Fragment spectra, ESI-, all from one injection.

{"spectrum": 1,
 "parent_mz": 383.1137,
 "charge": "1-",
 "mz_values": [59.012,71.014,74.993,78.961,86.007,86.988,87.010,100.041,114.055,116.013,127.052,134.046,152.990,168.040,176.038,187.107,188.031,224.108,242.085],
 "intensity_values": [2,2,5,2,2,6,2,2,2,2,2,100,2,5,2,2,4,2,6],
 "ann": ["","C3H3O2-","","","","","","","","","","","","","C6H10NO3S-","","","",""]}
Result: [M-H]- of C14H20N6O5S. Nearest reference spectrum S-adenosylhomocysteine, Nc1ncnc2c1ncn2C1OC(CSCCC(N)C(=O)O)C(O)C1O; the fit is partial, so an isomer is as likely. Belongs to Nucleosides, nucleotides, and analogues > 5-deoxyribonucleosides. tR 375 s.

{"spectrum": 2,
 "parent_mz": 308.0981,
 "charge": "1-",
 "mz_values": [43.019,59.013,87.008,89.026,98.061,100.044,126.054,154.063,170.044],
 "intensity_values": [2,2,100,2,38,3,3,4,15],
 "ann": ["","","C3H3O3-","","C5H8NO-","","","",""]}
Result: [M-H]- of N-acetylneuraminate (C11H19NO9); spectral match. CC(O)=NC1C(O)CC(O)(C(=O)O)OC1C(O)C(O)CO The spectrum does not separate it from Aceneuramic acid (CC(=O)NC(C(O)CC(=O)C(=O)O)C(O)C(O)C(O)CO). (Organooxygen compounds). tR 375 s.

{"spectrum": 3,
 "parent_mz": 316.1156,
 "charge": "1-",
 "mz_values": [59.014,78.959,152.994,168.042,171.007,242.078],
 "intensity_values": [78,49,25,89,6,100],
 "ann": ["C2H3O2-","O3P- metaphosphate","","C4H11NO4P-","","C7H17NO6P- (piece *[N+](C)(C)CCOP(=O)([O-])OCC(O)CO)"]}
Result: [M+CH3COO]- of C8H20NO6P: Glycero-3-phosphocholine, C[N+](C)(C)CCOP(=O)([O-])OCC(O)CO. Likely class: Glycerophospholipids. Estimated probability 0.99. tR 375 s.
Chance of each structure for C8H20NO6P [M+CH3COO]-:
  Glycero-3-phosphocholine, C[N+](C)(C)CCOP(=O)([O-])OCC(O)CO, p=0.99
  other, p=0.01

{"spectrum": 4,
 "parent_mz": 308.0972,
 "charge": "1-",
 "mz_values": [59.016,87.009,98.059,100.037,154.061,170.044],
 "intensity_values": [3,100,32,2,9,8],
 "ann": ["","C3H3O3-","","","",""]}
Result: Level 2: N-acetylneuraminate | C11H19NO9 | [M-H]- | C(C)(O)=NC1C(O)CC(O)(C(=O)O)OC1C(O)C(O)CO Alternative with the same formula: Aceneuramic acid (CC(=O)NC(C(O)CC(=O)C(=O)O)C(O)C(O)C(O)CO). Compound class: Organic oxygen compounds / Organooxygen compounds. tR 377 s.

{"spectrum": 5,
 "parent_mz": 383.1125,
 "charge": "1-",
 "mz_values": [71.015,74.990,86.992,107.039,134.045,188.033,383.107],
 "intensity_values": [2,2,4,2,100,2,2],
 "ann": ["","","","","C4H8NO4-","",""]}
Result: C14H20N6O5S, seen as [M-H]-. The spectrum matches S-adenosylhomocysteine, Nc1ncnc2c1ncn2C1OC(CSCCC(N)C(=O)O)C(O)C1O (MSI level 2). A positional isomer or stereoisomer could give the same spectrum. Compound class: Nucleosides, nucleotides, and analogues > 5-deoxyribonucleosides. tR 377 s.

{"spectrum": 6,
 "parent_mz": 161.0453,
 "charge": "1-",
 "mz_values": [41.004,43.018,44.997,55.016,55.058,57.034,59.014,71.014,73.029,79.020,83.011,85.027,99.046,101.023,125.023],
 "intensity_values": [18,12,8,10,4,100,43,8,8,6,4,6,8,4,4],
 "ann": ["C2HO-","C2H3O-","","","","C3H5O-","C2H3O2-","C3H3O2- (loss of C3H6O3)","C3H5O2- (loss of C3H4O3)","","","","C5H7O2- (loss of CH2O3)","","C6H5O3- (loss of 2 H2O)"]}
Result: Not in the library, but it fragments like sorbosonic acid (O=C(O)C(=O)C(O)C(O)C(O)CO) offset by -31.9898 = -O2. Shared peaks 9, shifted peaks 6. So [M-H]- of C6H10O5. The scaffold is a hypothesis. tR 381 s.

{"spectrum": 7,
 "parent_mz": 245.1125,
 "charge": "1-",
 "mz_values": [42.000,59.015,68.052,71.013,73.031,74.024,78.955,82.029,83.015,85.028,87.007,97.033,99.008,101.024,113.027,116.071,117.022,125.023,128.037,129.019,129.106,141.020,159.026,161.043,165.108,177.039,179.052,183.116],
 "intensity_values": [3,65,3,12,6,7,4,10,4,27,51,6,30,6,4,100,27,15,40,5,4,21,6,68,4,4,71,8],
 "ann": ["","C2H3O2-","","C3H3O2-","","C2H4NO2-","","","","C4H5O2-","","","C4H3O3-","C4H5O3-","","C5H10NO2-","","C6H5O3-","","C5H5O4-","","C6H5O4-","","","","","",""]}
Result: Ion C10H17N2O5-, likely [M-H]- of C10H18N2O5; structure open. Likely class: Carboxylic acids and derivatives. Estimated probability 0.98. tR 381 s.
Chance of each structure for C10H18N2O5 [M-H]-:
  gamma-glutamylvaline, CC(C)C(NC(=O)CCC(N)C(=O)O)C(=O)O, p=0.30
  2-amino-5-[[(1S)-1-carboxybutyl]amino]-5-oxopentanoic acid, CCCC(NC(=O)CCC(N)C(=O)O)C(=O)O, p=0.14
  other, p=0.56

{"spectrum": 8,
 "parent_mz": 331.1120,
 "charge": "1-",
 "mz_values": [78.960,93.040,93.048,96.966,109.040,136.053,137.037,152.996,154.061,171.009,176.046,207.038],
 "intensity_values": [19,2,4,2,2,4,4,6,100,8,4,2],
 "ann": ["","","","","","","","","C6H8N3O2-","","C8H6N3O2-",""]}
Result: C6H9N3O2, [2M+Na-2H]-: histidine or an isomer (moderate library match). NC(Cc1cnc[nH]1)C(=O)O. Class: Carboxylic acids and derivatives. tR 382 s.

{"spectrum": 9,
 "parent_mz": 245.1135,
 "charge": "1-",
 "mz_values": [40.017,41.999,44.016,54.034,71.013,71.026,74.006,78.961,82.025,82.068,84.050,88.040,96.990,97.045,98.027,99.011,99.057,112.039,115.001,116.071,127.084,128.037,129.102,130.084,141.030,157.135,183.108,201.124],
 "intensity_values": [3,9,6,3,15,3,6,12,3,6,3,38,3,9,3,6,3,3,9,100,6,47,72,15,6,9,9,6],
 "ann": ["","CNO-","","","","","","","","","","C3H6NO2-","","","","","","","","C5H10NO2-","","","","","C5H5N2O3-","C8H17N2O- (loss of C2O4)","","C9H17N2O3- (loss of CO2)"]}
Result: Ion formula C10H17N2O5-; adduct and structure open. Likely class: Carboxylic acids and derivatives. Estimated probability 0.98. tR 385 s.

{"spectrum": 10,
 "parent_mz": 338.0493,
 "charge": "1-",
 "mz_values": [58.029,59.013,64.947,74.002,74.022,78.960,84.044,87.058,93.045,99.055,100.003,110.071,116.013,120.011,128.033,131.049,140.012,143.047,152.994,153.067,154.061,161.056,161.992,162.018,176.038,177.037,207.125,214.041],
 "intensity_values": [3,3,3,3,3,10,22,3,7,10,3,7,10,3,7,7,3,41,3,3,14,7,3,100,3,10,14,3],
 "ann": ["","","","","","","","","C5H5N2-","C4H7N2O-","","","","","","","","C8H5N3-•","","","C6H8N3O2-","C5H9N2O4-","","","","","",""]}
Result: Ion C10H16N3O6S2-, likely [M-H]- of C10H17N3O6S2; structure open. Estimated probability 0.91. tR 387 s.
Chance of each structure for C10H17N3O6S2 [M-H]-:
  CC(=O)NC(CSSCC(N)C(=O)NCC(=O)O)C(=O)O (in silico), p=0.22
  other, p=0.78

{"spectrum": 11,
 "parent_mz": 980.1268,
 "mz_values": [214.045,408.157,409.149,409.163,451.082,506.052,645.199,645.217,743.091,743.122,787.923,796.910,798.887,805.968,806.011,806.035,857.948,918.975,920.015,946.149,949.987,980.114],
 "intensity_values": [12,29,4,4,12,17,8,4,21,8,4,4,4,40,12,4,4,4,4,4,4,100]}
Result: No confident match or formula. tR 387 s.

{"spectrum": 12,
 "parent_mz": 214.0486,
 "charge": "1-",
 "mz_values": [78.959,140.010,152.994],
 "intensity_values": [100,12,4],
 "ann": ["O3P-","",""]}
Result: Ion formula C5H13NO6P-; adduct and structure open. Likely class: Glycerophospholipids. Estimated probability 1.00. tR 387 s.

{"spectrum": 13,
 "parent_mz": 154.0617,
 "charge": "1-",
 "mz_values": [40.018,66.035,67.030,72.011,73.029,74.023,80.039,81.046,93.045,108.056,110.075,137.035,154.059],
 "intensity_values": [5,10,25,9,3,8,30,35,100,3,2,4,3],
 "ann": ["","C4H4N- (loss of C2H4N2O2)","C3H3N2- (loss of C3H5NO2)","","","","C4H4N2-•","C4H5N2- (piece *Cc1cnc[nH]1)","C5H5N2- (loss of CH3NO2)","C5H6N3- (loss of CH2O2)","","C6H5N2O2- (loss of NH3)",""]}
Result: C6H9N3O2, seen as [M-H]-. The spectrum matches histidine, NC(Cc1cnc[nH]1)C(=O)O (MSI level 2). Compound class: Organic acids and derivatives / Carboxylic acids and derivatives. tR 388 s.

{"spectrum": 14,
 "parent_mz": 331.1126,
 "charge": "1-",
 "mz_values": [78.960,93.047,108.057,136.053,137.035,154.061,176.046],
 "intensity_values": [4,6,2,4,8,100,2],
 "ann": ["","C5H5N2-","","","C6H5N2O2- (piece *C(Cc1cnc[nH]1)C(=O)O)","C6H8N3O2-","C8H6N3O2-"]}
Result: C6H9N3O2, seen as [2M+Na-2H]-. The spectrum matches histidine, C(=O)(O)C(N)Cc1cnc[nH]1 (MSI level 2). Regioisomers cannot be ruled out by MS2. Belongs to Organic acids and derivatives / Carboxylic acids and derivatives. tR 390 s.

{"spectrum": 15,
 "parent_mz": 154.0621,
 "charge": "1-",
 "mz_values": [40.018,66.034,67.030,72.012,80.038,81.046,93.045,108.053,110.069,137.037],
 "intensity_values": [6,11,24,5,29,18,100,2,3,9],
 "ann": ["","C4H4N- (loss of C2H4N2O2)","C3H3N2- (loss of C3H5NO2)","","C4H4N2-•","C4H5N2- (piece *Cc1cnc[nH]1)","C5H5N2- (loss of CH3NO2)","","",""]}
Result: C6H9N3O2, seen as [M-H]-. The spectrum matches histidine, n1c[nH]c(CC(N)C(=O)O)c1 (MSI level 2). Stereochemistry is not determined. Compound class: Organic acids and derivatives > Carboxylic acids and derivatives. May be an in-source fragment of scan 14. tR 390 s.

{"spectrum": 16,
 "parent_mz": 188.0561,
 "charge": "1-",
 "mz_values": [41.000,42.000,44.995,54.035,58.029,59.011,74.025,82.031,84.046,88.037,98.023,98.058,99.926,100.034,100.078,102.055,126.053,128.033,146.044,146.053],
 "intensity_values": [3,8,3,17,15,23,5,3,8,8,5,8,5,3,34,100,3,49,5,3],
 "ann": ["","","","C3H4N-","C2H4NO-","","C2H4NO2-","","C4H6NO-","","","","","","C5H10NO- (loss of C2O4)","C4H8NO2- (loss of C3H2O3)","","","",""]}
Result: Tentative composition C7H10NO5-. This ion alone may not settle the call. Estimated probability 0.72. tR 392 s.

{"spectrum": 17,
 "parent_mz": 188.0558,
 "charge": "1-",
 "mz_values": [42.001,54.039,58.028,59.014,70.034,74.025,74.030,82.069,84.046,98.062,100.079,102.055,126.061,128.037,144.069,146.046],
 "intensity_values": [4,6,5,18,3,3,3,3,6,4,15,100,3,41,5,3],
 "ann": ["","","","C2H3O2-","","","","","C4H6NO-","","","C4H8NO2- (loss of C3H2O3)","","","",""]}
Result: Tentative composition C7H10NO5-. This ion alone may not settle the call. Estimated probability 0.72. tR 393 s.

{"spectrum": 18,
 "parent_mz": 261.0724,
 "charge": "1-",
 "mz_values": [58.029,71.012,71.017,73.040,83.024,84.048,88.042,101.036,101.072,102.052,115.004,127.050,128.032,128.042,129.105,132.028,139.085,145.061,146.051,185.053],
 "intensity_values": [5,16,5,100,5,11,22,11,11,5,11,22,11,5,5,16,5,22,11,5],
 "ann": ["C2H4NO-","","","C2H5N2O-","C3H3N2O-","","","C3H5N2O2-","C4H9N2O-","","C4H3O4-","C5H7N2O2-","","","","","","C5H9N2O3-","",""]}
Result: Ion C9H13N2O7-, likely [M-H]- of C9H14N2O7; structure open. Likely class: Carboxylic acids and derivatives. Estimated probability 0.96. tR 399 s.

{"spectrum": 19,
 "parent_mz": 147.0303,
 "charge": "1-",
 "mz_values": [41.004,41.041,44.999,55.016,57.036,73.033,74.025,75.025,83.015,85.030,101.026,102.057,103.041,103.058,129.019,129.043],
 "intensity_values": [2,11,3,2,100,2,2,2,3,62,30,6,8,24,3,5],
 "ann": ["","","CHO2-","","","","","","","C4H5O2- (loss of CH2O3)","","","","","C5H5O4- (loss of H2O)",""]}
Result: Level 2: 2-Hydroxyglutaric acid | C5H8O5 | [M-H]- | O=C(O)CCC(O)C(=O)O The spectrum does not separate it from 3-Hydroxyglutaric acid (O=C(O)CC(O)CC(=O)O). Class: Hydroxy acids and derivatives. tR 401 s.

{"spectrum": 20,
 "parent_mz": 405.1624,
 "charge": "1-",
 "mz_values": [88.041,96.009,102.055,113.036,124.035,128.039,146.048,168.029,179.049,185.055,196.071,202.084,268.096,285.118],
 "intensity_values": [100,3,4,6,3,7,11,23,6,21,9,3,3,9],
 "ann": ["C3H6NO2-","","","C4H5N2O2-","","","C8H6N2O-•","","","","","","",""]}
Result: Ion C15H25N4O9-, likely [M-H]- of C15H26N4O9; structure open. Estimated probability 0.98. tR 402 s.
Chance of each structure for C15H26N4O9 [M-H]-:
  CC(=O)NC1C(NC(=O)CC(N)C(=O)NC(C)C(=O)O)OC(CO)C(O)C1O (in silico), p=0.16
  other, p=0.84

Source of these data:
Species: Homo sapiens
MS platform: ABI Sciex 6600 TripleTOF
Material: Cultured cells
Strain: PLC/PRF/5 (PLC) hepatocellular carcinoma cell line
Genotype: circLARP2 knockout
This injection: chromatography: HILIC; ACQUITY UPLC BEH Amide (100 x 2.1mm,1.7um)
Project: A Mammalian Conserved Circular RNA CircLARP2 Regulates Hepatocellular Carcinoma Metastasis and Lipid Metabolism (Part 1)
